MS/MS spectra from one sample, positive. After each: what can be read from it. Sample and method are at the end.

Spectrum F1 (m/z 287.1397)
strong (>30%): 213.0660 [C12H9N2O2+ (loss of C4H10O)] 186.0549 [C11H8NO2+ (loss of C5H11NO)]
medium (5-30%): 185.0708 [C11H9N2O+ (loss of C5H10O2)] 144.0441 [C9H6NO+ (loss of C7H13NO2)] 195.0555 142.0649 [C10H8N+ (loss of C6H11NO3)] 57.0697 [C4H9+]
Call: Ion C16H19N2O3+, likely [M+H]+ of C16H18N2O3; structure open. Confidence 0.98. It comes off at 405 s.
Chance of each structure for C16H18N2O3 [M+H]+: Quinolactacin D1/D2, CC(C)CC1(O)NC(=O)c2c1n(C)c1ccccc1c2=O, p=0.27 | CC(C)CNC(=O)c1c(O)n2c3c(cccc3c1=O)CC2, p=0.06 | CCC(C)NC(=O)c1c(O)n2c3c(cccc3c1=O)CC2, p=0.04 | not listed, p=0.63

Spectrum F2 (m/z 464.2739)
strong (>30%): 351.1887 [C16H28N2NaO5+ (loss of C6H11NO)] 464.2724 [C22H39N3NaO6+ precursor]
medium (5-30%): 333.1784 [C16H26N2NaO4+ (loss of C6H13NO2)] 251.1003 [C10H16N2NaO4+] 250.1414 [C12H21NNaO3+] 305.1837 [C15H26N2NaO3+ (loss of C7H13NO3)] 307.1996 [C15H28N2NaO3+ (loss of C7H11NO3)] 268.1524 [C12H23NNaO4+ (loss of C10H16N2O2)] 364.1839 [C16H27N3NaO5+ (loss of C6H12O)]
weak (<5%): 410.2737
Call: Ion C22H39N3NaO6+, likely [M+Na]+ of C22H39N3O6; structure open. Class: Carboxylic acids and derivatives. Confidence 0.96. It comes off at 406 s.

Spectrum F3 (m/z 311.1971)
strong (>30%): 86.0599 [C4H8NO+] 169.0973 [C8H13N2O2+ (loss of C8H14O2)] 123.0916 [C7H11N2+ (loss of C9H16O4)]
medium (5-30%): 210.1492 [C12H20NO2+ (loss of C4H7NO2)] 152.0706 [C8H10NO2+ (loss of C8H17NO2)] 125.0960 96.0807 [C6H10N+] 124.0756 [C7H10NO+ (loss of C9H17NO3)] 97.1011 [C7H13+] 130.0498 [C5H8NO3+ (loss of C11H19NO)]
weak (<5%): 208.1336 [C12H18NO2+ (loss of C4H9NO2)]
Call: Tentative composition C16H27N2O4+. Class: Carboxylic acids and derivatives. Confidence 0.82. It comes off at 406 s.

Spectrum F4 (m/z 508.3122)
strong (>30%): 121.0646 [C8H9O+] 89.0594 [C4H9O2+] 165.0912 [C10H13O2+] 152.1434 [C10H18N+] 133.0859 [C6H13O3+]
medium (5-30%): 93.0696 [C7H9+] 209.1182 [C12H17O3+] 147.0804 [C10H11O+] 87.0437 [C4H7O2+] 218.1546 [C14H20NO+] 177.1125 [C8H17O4+]
weak (<5%): 315.2095
Call: Ion formula C24H46NO10+; adduct and structure open. Class: Phenol ethers. Confidence 1.00. It comes off at 406 s.

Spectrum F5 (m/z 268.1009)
strong (>30%): 96.0808 [C6H10N+ (loss of C7H8O3S)] 109.0648 [C7H9O+ (loss of C6H9NO2S)]
medium (5-30%): 91.0542 [C7H7+ (loss of C6H11NO3S)] 136.0621 69.0698 [C5H9+ (loss of C8H9NO3S)] 55.0542 [C4H7+] 79.0542 [C6H7+ (loss of C7H11NO3S)] 67.0541 [C5H7+] 222.2229
weak (<5%): 81.0699 [C6H9+ (loss of C7H9NO3S)] 155.0164 [C7H7O2S+ (loss of C6H11NO)]
Call: Ion C13H18NO3S+, likely [M+H]+ of C13H17NO3S; structure open. Class: Benzene and substituted derivatives. Confidence 0.97. It comes off at 406 s.
Chance of each structure: 5-cyanopentyl 4-methylbenzenesulfonate, Cc1ccc(S(=O)(=O)OCCCCCC#N)cc1 as [M+H]+, p=0.30 | (cyclohexylideneamino) 4-methylbenzenesulfonate, Cc1ccc(S(=O)(=O)ON=C2CCCCC2)cc1 as [M+H]+, p=0.07 | 6-[(4-methylphenyl)sulfonylamino]hexanoic acid, Cc1ccc(S(=O)(=O)NCCCCCC(=O)O)cc1 as [M+H-H2O]+, p=0.03 | not listed, p=0.60

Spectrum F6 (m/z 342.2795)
strong (>30%): 91.0547 [C7H7+]
medium (5-30%): 342.2827 [C23H36NO+ precursor] 250.2190
Call: Ion formula C23H36NO+; adduct and structure open. Confidence 0.99. It comes off at 407 s.

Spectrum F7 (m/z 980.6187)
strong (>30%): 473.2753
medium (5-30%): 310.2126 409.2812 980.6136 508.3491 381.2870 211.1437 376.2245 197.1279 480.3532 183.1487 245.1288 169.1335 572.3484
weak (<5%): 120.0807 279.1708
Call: Not annotated. It comes off at 407 s.

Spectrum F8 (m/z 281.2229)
strong (>30%): 166.1228 [C10H16NO+ (loss of C6H13NO)] 222.1856 [C14H24NO+ (loss of C2H5NO)] 84.0808 [C5H10N+ (loss of C11H19NO2)] 86.0964 [C5H12N+ (loss of C11H17NO2)]
medium (5-30%): 239.2122 [C14H27N2O+ (loss of C2H2O)] 281.2229 [C16H29N2O2+ precursor] 154.1228 [C9H16NO+ (loss of C7H13NO)] 128.1070 [C7H14NO+ (loss of C9H15NO)] 124.0758 [C7H10NO+ (loss of C9H19NO)] 69.0699 [C5H9+]
weak (<5%): 109.1012 [C8H13+ (loss of C8H16N2O2)] 138.1279 [C9H16N+ (loss of C7H13NO2)]
Call: Ion formula C16H29N2O2+; adduct and structure open. Confidence 0.99. It comes off at 408 s.

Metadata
Source: Burkholderia
MS platform: Orbitrap ID-X
Preparation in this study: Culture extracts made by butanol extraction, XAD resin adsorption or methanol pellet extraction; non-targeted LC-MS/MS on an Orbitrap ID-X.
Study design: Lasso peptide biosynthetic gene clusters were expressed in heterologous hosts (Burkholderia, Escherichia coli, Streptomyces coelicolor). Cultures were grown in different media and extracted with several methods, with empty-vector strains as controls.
Extract: butanol
Method: Orbitrap ID-X LC-MS/MS
Medium: M20
Study: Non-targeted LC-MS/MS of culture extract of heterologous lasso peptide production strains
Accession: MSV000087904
